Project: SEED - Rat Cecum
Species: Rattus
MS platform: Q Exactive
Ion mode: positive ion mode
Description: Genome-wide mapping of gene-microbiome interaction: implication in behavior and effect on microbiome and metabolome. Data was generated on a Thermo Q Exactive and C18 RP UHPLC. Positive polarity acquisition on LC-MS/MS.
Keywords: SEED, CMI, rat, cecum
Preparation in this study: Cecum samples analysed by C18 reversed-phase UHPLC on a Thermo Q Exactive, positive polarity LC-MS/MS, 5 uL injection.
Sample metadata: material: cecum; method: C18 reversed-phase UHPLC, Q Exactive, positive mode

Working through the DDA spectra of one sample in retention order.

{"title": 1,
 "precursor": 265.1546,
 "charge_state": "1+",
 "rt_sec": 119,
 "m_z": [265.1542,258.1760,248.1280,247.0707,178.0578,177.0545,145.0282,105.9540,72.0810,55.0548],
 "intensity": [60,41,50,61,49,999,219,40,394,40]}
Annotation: C14H20N2O3, seen as [M+H]+; assigned to Feruloylputrescine, COc1cc(C=CC(=O)NCCCCN)ccc1O. Estimated probability 0.91.
Peaks: 55.0548 C4H7+; 72.0810 C4H10N+ (*CCCCN); 145.0282 C9H5O2+; 177.0545 C10H9O3+ feruloyl acylium; 248.1280 C14H18NO3+ loss of NH3; 265.1542 C14H21N2O3+ (precursor)
Chance of each structure for C14H20N2O3 [M+H]+: 91% Feruloylputrescine, COc1cc(C=CC(=O)NCCCCN)ccc1O; 9% something else

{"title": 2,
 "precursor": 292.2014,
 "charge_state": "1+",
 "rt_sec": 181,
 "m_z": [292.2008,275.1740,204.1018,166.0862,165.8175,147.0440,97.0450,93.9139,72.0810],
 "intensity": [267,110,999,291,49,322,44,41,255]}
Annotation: Ion formula C16H26N3O2+; adduct and structure open. Estimated probability 0.99.
Peaks: 72.0810 C4H10N+; 147.0440 C9H7O2+; 166.0862 C9H12NO2+; 204.1018 C12H14NO2+ loss of C4H12N2; 292.2008 C16H26N3O2+ (precursor)

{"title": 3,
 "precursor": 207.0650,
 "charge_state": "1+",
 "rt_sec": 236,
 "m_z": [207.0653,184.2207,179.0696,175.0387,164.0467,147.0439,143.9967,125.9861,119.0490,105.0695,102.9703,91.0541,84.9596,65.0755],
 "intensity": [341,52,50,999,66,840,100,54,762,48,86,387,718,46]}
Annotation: Ion formula C11H11O4+; adduct and structure open. Estimated probability 1.00.
Peaks: 91.0541 C7H7+; 105.0695 C8H9+; 119.0490 C8H7O+ loss of C3H4O3; 147.0439 C9H7O2+ loss of C2H4O2; 175.0387 C10H7O3+ loss of CH4O; 179.0696 C10H11O3+ loss of CO; 207.0653 C11H11O4+ (precursor)

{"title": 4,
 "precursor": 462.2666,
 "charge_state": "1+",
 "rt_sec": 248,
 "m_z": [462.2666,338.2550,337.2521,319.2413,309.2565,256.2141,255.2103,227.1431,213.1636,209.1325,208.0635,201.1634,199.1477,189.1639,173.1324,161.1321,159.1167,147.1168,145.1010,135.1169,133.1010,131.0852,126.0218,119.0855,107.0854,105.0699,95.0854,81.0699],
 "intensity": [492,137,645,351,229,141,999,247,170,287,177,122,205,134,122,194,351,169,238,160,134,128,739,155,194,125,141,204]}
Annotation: Best ion formula, uncertain: C26H40NO4S+. Estimated probability 0.64.
Peaks: 81.0699 C6H9+; 95.0854 C7H11+; 105.0699 C8H9+; 107.0854 C8H11+; 119.0855 C9H11+; 126.0218 C2H8NO3S+; 131.0852 C10H11+; 133.1010 C10H13+; 135.1169 C10H15+; 145.1010 C11H13+; 147.1168 C11H15+; 159.1167 C12H15+; 161.1321 C12H17+; 173.1324 C13H17+; 189.1639 C14H21+; 199.1477 C15H19+; 201.1634 C15H21+; 208.0635 C7H14NO4S+; 209.1325 C16H17+; 213.1636 C16H21+; 227.1431 C16H19O+; 255.2103 C19H27+; 309.2565 C23H33+; 319.2413 C24H31+; 337.2521 C24H33O+; 462.2666 C26H40NO4S+ (precursor)

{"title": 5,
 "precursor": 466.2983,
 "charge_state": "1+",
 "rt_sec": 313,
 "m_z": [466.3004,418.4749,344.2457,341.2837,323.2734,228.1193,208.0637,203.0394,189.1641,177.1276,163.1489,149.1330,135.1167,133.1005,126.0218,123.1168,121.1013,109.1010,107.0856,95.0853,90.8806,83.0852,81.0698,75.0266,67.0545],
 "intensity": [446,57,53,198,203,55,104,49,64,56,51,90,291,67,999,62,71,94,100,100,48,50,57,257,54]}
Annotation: Ion formula C26H44NO4S+; adduct and structure open. Likely class: Steroids and steroid derivatives. Estimated probability 1.00.
Peaks: 67.0545 C5H7+; 75.0266 C3H7S+; 81.0698 C6H9+; 83.0852 C6H11+; 95.0853 C7H11+; 107.0856 C8H11+; 109.1010 C8H13+; 121.1013 C9H13+; 123.1168 C9H15+; 126.0218 C2H8NO3S+; 133.1005 C10H13+; 135.1167 C10H15+; 149.1330 C11H17+; 163.1489 C12H19+; 177.1276 C12H17O+; 189.1641 C14H21+; 208.0637 C7H14NO4S+; 323.2734 C24H35+; 341.2837 C24H37O+; 466.3004 C26H44NO4S+ (precursor)

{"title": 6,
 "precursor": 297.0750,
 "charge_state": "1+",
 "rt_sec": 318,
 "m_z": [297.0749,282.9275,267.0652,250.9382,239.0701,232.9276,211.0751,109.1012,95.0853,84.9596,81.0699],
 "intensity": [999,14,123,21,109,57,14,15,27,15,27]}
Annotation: Ion formula C17H13O5+; adduct and structure open. Estimated probability 0.93.
Peaks: 211.0751 C14H11O2+ loss of C3H2O3; 239.0701 C15H11O3+ loss of C2H2O2; 267.0652 C16H11O4+ loss of CH2O; 297.0749 C17H13O5+ (precursor)
Chance of each structure for C17H12O5 [M+H]+: 17% Anhydropisatin, COc1ccc2c(c1)OCc1c-2oc2cc3c(cc12)OCO3; 6% Pseudobaptigenin methyl ether, COc1ccc2c(=O)c(-c3ccc4c(c3)OCO4)coc2c1; 4% 3-(1,3-benzodioxol-5-yl)-8-methoxychromen-2-one, COc1cccc2cc(-c3ccc4c(c3)OCO4)c(=O)oc12; 73% something else

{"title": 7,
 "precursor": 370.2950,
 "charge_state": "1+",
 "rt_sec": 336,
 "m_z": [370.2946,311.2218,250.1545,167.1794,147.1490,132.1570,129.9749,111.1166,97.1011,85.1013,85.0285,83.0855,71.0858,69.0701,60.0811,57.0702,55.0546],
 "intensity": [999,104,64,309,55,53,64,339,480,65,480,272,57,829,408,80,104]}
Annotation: Fragments are those of a acylcarnitine. Mass fits CAR 14:1, C21H39NO4, as [M+H]+.
Peaks: 55.0546 C4H7+; 57.0702 C4H9+; 60.0811 C3H10N+; 69.0701 C5H9+; 71.0858 C5H11+; 83.0855 C6H11+; 85.0285 C4H5O2+; 85.1013 C6H13+; 97.1011 C7H13+; 111.1166 C8H15+; 167.1794 C12H23+; 311.2218 C18H31O4+ loss of C3H9N; 370.2946 C21H40NO4+ (precursor)

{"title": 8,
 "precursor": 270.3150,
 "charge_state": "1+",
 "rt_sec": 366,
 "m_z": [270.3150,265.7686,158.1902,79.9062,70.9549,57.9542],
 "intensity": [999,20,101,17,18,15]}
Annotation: Ion formula C18H40N+; adduct and structure open. Estimated probability 0.98.
Peaks: 158.1902 C10H24N+; 270.3150 C18H40N+ (precursor)
